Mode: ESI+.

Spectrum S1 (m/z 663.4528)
195.0937:3 224.7620:3 233.1084:4 242.8476:3 371.2430:4 383.1426:17[C22H24O4P+] 439.2021:31[C26H32O4P+] 440.2116:7 441.2086:6 457.9857:4 495.2657:100[C30H40O4P+ (C12H24 lost)] 495.3737:4 495.8384:3 496.2688:36 497.2737:8 521.4541:5 523.4720:5 524.4748:4 527.6418:3 551.3273:70[C34H48O4P+ (C8H16 lost)] 552.3305:34 552.3892:3 553.3348:6 607.3916:41[C38H56O4P+ (C4H8 lost)] 608.3957:15 661.3961:4 661.4513:4 663.4493:13[precursor]
Result: Level 2: Tris(2,4-di-tert-butylphenyl)phosphate | C42H63O4P | [M+H]+ | CC(C)(C)c1ccc(OP(=O)(Oc2ccc(C(C)(C)C)cc2C(C)(C)C)Oc2ccc(C(C)(C)C)cc2C(C)(C)C)c(C(C)(C)C)c1. Class: Organic phosphoric acids and derivatives. RT = 9.3 min

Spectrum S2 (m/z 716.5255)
130.0082:11 133.0861:12 135.1165:14[C10H15+] 148.8657:13 177.0081:14 219.2091:14[C16H27+] 265.2556:20 266.9691:13 311.2614:17 311.9584:11 343.1683:11 357.6581:13 384.2289:12 409.4635:13 411.1628:12 490.2248:12 506.8825:11 532.1181:11 542.9675:12 560.2559:15 561.5035:13 568.9946:13 574.4850:14 575.5063:100[C37H67O4+ (C2H8NO4P lost)] 575.6045:12 576.5076:16 577.5160:18[C37H69O4+ (C2H6NO4P lost)] 611.1688:13
Result: phosphatidylethanolamine; PE 34:2; C39H74NO8P; [M+H]+. Sum composition; the individual chains are not resolved. RT = 7.1 min

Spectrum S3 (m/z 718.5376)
81.0705:6[C6H9+] 95.0833:5 97.0648:5[C6H9O+] 109.0997:10[C8H13+] 123.1162:8[C9H15+] 158.9597:6 164.0067:8 195.0023:5 216.9254:6 226.9549:8 233.1512:7[C15H21O2+] 243.9405:13 265.2537:5[C18H33O+] 282.2785:8[C18H36NO+] 287.9826:6 313.2750:6 339.2961:5 393.2274:5 415.2156:5 516.8010:5 575.5027:19[C37H67O4+ (C2H10NO4P lost)] 576.5043:17 577.5196:100[C37H69O4+ (C2H8NO4P lost)] 577.6068:10 578.5234:51[C33H73NO4P+ (C6H4O4 lost)] 579.5294:26 607.3831:9 686.9522:5
Result: Lipid: PE 34:1 (C39H76NO8P, [M+H]+). Sum composition; the individual chains are not resolved. RT = 13.2 min

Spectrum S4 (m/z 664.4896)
81.0722:10 95.0870:14 97.1039:10 109.1017:18[C8H13+] 122.0706:10 211.2030:12 234.1445:16 235.1555:11 239.2403:21 254.2552:15 262.1380:10 283.2773:11 290.1453:16 306.1405:11 308.1458:20 323.1088:9 335.2220:18[C20H31O4+] 365.2046:9 381.2629:11 477.3192:11 495.2628:11 523.3582:9 523.4704:100[C33H63O4+ (C2H8NO4P lost)] 524.4769:32 551.3267:15 607.3812:11 618.7347:10 662.4692:11
Result: Fragments are those of a phosphatidylethanolamine. Mass fits PE 30:0, C35H70NO8P, as [M+H]+. RT = 10.2 min

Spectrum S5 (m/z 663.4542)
211.2096:6 273.2486:6 335.2166:6 383.1417:13[C22H24O4P+] 439.2013:28[C26H32O4P+] 440.2061:21 452.7014:6 495.2648:100[C30H40O4P+ (C12H24 lost)] 495.3410:10 495.4046:8 496.2696:38 497.2773:13[C30H42O4P+ (C12H22 lost)] 521.4623:17 523.4736:7 524.4752:8 551.3281:84[C34H48O4P+ (C8H16 lost)] 552.3317:27 552.3979:8 553.3335:6 554.3645:6 567.7059:6 607.3921:35[C38H56O4P+ (C4H8 lost)] 607.4825:7 607.5281:6 608.3932:22 660.2833:6 661.4758:7 663.4529:11[precursor]
Result: Tentative: Tris(2,4-di-tert-butylphenyl)phosphate (C42H63O4P, [M+H]+), CC(C)(C)c1ccc(OP(=O)(Oc2ccc(C(C)(C)C)cc2C(C)(C)C)Oc2ccc(C(C)(C)C)cc2C(C)(C)C)c(C(C)(C)C)c1, or a close isomer. Belongs to Organic phosphoric acids and derivatives. RT = 8.8 min

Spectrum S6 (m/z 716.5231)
100.0866:10 109.0990:8 111.1203:9 121.1032:18 135.1203:15 137.1345:8 156.9501:10 164.0059:8 169.0982:8[C6H18O3P+] 214.8925:10 237.2207:12[C16H29O+] 247.2454:13 265.2484:11 265.2746:8 279.1924:8[C17H27O3+] 311.2578:9[C19H35O3+] 325.2758:8 339.2763:9 374.9881:10 392.3417:7 411.7682:10 527.7988:7 575.5010:100[C37H67O4+ (C2H8NO4P lost)] 575.5982:13 576.5076:54[C33H71NO4P+ (C6H4O4 lost)] 577.5203:19[C37H69O4+ (C2H6NO4P lost)] 613.3831:8 624.7542:9
Result: Level 3: PE 34:2 | C39H74NO8P | [M+H]+. Sum composition; the individual chains are not resolved. RT = 8.1 min

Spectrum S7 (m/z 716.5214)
82.9444:11 87.0475:16 95.0889:17 125.1226:16 135.0100:13 163.1511:13 171.1356:13 220.2076:14 256.1825:11 267.1635:13 281.2747:11 289.0898:16 292.9592:13 299.2533:11 300.0826:13[C9H19NO8P+] 323.1803:11[C25H23+] 342.2070:18[C21H28NO3+] 376.9721:11 379.1676:12 424.9118:11 481.3035:14 484.2824:12 566.4359:13 575.4996:100[C37H67O4+ (C2H8NO4P lost)] 576.5100:58[C33H71NO4P+ (C6H4O4 lost)] 577.5138:24 579.5836:12 586.0961:15
Result: PE 34:2, C39H74NO8P, [M+H]+; phosphatidylethanolamine by its class-specific fragments. Only the total of carbons and double bonds is known. RT = 7.5 min

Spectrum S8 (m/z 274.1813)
98.8555:11 99.0810:10[C6H11O+ (C11H13NO lost)] 112.1351:7 118.0697:6 121.0476:9 133.0514:10 143.0709:7 145.1543:12 146.0600:16[C9H8NO+ (C8H16O lost)] 147.0686:8 152.0530:8 159.0691:15 160.0762:7[C10H10NO+ (C7H14O lost)] 172.0768:9 173.0793:8 174.0562:11 175.0636:94 176.0664:24 177.0747:7 186.0582:10 186.0961:8 188.0707:31[C11H10NO2+ (C6H14 lost)] 189.0776:31 199.1470:11[C15H19+ (C2H5NO2 lost)] 214.1212:10[C14H16NO+ (C3H8O lost)] 215.0297:7 272.2022:20 274.1811:100[precursor]
Result: Ion C17H24NO2+, likely [M+H]+ of C17H23NO2; structure open. RT = 8.1 min.
Ranked candidates for C17H23NO2 [M+H]+: 0.10 1-hydroxy-2-octylquinolin-4-one, CCCCCCCCc1cc(=O)c2ccccc2n1O; 0.07 3-hydroxy-2-octyl-1H-quinolin-4-one, CCCCCCCCc1nc2ccccc2c(O)c1O (in silico); 0.05 2-heptyl-1-methoxy-4(1H)-quinolinone, CCCCCCCc1cc(=O)c2ccccc2n1OC; 0.78 other

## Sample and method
Study organism: Homo sapiens
Instrument: maXis
Preparation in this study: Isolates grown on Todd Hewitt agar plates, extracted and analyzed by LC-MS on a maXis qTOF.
Medium: Todd Hewitt agar
Material: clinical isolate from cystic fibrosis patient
Data set: CF Strains Todd Hewitt Agar
Tags: Cystic fibrosis, bacterial isolates
Repository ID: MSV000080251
